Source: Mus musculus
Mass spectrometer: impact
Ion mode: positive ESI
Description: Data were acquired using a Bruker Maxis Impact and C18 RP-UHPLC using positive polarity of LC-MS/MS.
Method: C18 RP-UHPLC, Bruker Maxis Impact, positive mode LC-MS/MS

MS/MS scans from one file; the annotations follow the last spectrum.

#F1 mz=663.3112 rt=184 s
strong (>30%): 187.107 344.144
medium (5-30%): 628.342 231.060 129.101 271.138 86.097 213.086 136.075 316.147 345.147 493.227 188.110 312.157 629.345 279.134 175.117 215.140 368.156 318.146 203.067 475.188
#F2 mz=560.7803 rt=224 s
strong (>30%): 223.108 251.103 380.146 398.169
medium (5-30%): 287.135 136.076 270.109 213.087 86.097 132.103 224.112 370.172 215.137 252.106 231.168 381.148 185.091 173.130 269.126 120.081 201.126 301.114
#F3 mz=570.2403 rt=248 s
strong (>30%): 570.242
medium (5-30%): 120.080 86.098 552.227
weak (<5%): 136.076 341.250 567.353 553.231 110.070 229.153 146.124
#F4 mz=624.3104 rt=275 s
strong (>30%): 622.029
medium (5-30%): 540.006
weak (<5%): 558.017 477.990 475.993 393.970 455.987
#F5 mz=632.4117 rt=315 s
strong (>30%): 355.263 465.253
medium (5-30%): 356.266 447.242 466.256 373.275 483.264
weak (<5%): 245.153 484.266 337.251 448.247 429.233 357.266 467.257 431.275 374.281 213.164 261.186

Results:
F1 (663.3112): Unassigned.
F2 (560.7803): Unassigned.
F3 (570.2403): No annotation.
F4 (624.3104): Unknown.
F5 (632.4117): Not annotated.
